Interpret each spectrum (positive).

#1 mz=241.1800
241.181  9 = C14H25O3+ (precursor)
223.170  100 = C14H23O2+ loss of H2O
205.159  11 = C14H21O+ loss of 2 H2O
195.175  4 = C13H23O+ loss of CH2O2
187.148  19 = C14H19+ loss of 3 H2O
177.164  26 = C13H21+ loss of CH2O2 + H2O
163.149  5 = C12H19+ loss of C2H6O3
147.117  24 = C11H15+ loss of C3H10O3
145.101  8 = C11H13+ loss of C3H12O3
135.117  5 = C10H15+
131.086  4 = C10H11+
125.096  3 = C8H13O+
123.081  4 = C8H11O+
121.101  8 = C9H13+
119.086  3 = C9H11+
113.096  2
111.081  7 = C7H11O+
109.101  6 = C8H13+
107.086  10 = C8H11+
105.070  6 = C8H9+
99.081  15 = C6H11O+
97.065  3 = C6H9O+
95.086  14 = C7H11+
93.070  6 = C7H9+
91.054  3 = C7H7+
83.086  5 = C6H11+
81.070  12 = C6H9+
79.055  2 = C6H7+
Result: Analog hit: FA 18:2;O | [M+H]+ | delta -56.0626 | -C4H8. Ion C14H25O3+, neutral C14H24O3. Suggests C4H8 fewer (shorter chain). The link is tentative. It comes off at 3.9 min.

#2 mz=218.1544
218.154  100 = C14H20NO+ (precursor)
200.143  1
176.108  1
173.133  1
162.092  2 = C10H12NO+ loss of C4H8
159.117  1
148.076  5 = C9H10NO+ loss of C5H10
131.086  1
131.049  44 = C9H7O+ loss of C5H13N
119.086  1
106.014  17
105.070  3 = C8H9+
103.054  4 = C8H7+
97.065  5 = C6H9O+
91.054  2 = C7H7+
88.003  5
Result: Likely formula C14H19NO ([M+H]+, ion C14H20NO+). Class: Cinnamic acids and derivatives. It comes off at 4.0 min.
Chance of each structure for C14H19NO [M+H]+: 0.11 N-(2-methylbutyl)-3-phenylprop-2-enamide, CCC(C)CNC(=O)C=Cc1ccccc1; 0.89 not listed

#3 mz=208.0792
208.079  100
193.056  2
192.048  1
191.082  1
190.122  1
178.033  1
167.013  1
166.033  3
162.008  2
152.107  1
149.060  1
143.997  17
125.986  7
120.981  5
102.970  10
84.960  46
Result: Unknown. It comes off at 3.8 min.

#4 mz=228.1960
228.196  14 = C13H26NO2+ (precursor)
211.170  10 = C13H23O2+ loss of NH3
193.159  34 = C13H21O+ loss of H2O + NH3
175.148  77 = C13H19+ loss of 2 H2O + NH3
151.148  13 = C11H19+ loss of C2H7NO2
149.133  8 = C11H17+ loss of C2H9NO2
147.117  13 = C11H15+ loss of C2H11NO2
137.096  9
135.117  7 = C10H15+ loss of C3H11NO2
133.101  23 = C10H13+ loss of C3H13NO2
123.117  9 = C9H15+
123.081  5 = C8H11O+
121.101  7 = C9H13+
119.086  20 = C9H11+
111.117  5 = C8H15+
111.081  12 = C7H11O+
109.101  68 = C8H13+
107.086  8 = C8H11+
105.070  8 = C8H9+
97.101  29 = C7H13+
97.065  9 = C6H9O+
95.086  100 = C7H11+
93.070  12 = C7H9+
91.054  6 = C7H7+
85.065  6 = C5H9O+
83.086  36 = C6H11+
81.070  39 = C6H9+
79.055  5 = C6H7+
Result: Composition C13H26NO2+; not identified further. Class: Fatty Acyls. It comes off at 3.7 min.

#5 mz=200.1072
200.106  40 = C13H14NO+ (precursor)
172.112  3
158.961  2
158.096  2
146.962  5
135.945  2
133.065  11 = C9H9O+ loss of C4H5N
128.951  5
125.962  1
116.107  3
105.070  100 = C8H9+ loss of C5H5NO
102.092  5
100.076  2
91.054  41 = C7H7+
Result: Composition C13H14NO+; not identified further. It comes off at 4.0 min.

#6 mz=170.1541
170.154  100 = C10H20NO+ (precursor)
153.128  8 = C10H17O+ loss of NH3
152.106  2
152.071  3
146.982  2
146.962  16
135.117  8 = C10H15+ loss of H2O + NH3
128.951  15
128.082  2
125.071  2
124.075  2
111.117  5 = C8H15+ loss of C2H5NO
111.081  4 = C7H11O+ loss of C3H9N
107.086  4 = C8H11+ loss of C2H9NO
100.076  5 = C5H10NO+ loss of C5H10
99.081  15 = C6H11O+ loss of C4H9N
97.065  6 = C6H9O+ loss of C4H11N
93.070  2
93.058  2
88.968  5
87.957  1
86.097  20 = C5H12N+ loss of C5H8O
86.060  3
85.065  2
83.086  5 = C6H11+ loss of C4H9NO
83.049  2
81.070  92 = C6H9+ loss of C4H11NO
79.054  5 = C6H7+ loss of C4H13NO
Result: Composition C10H20NO+; not identified further. It comes off at 3.8 min.

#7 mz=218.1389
176.108  1
173.133  1
162.092  1
148.076  4
131.049  31
117.070  1
106.014  100 = C2H4NO4+
105.070  3
103.054  2
97.065  6 = C6H9O+
91.054  2
88.003  24 = C2H2NO3+
Result: Composition C10H20NO4+; not identified further. It comes off at 4.0 min.

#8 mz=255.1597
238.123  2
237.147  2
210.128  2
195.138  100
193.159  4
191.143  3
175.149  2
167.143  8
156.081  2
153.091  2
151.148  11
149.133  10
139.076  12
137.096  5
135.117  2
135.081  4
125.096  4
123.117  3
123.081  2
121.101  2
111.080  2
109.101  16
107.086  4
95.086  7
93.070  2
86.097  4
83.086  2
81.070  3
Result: No annotation. It comes off at 3.8 min.

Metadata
Organism: Homo sapiens
MS platform: Q Exactive
Study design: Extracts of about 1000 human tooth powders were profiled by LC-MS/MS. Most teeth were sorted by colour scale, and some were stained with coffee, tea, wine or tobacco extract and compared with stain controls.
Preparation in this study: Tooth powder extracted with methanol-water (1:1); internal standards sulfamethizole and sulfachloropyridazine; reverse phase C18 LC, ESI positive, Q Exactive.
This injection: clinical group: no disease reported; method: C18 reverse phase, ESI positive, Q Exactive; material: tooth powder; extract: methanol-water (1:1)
Dataset: phase2 1000 teeth
MassIVE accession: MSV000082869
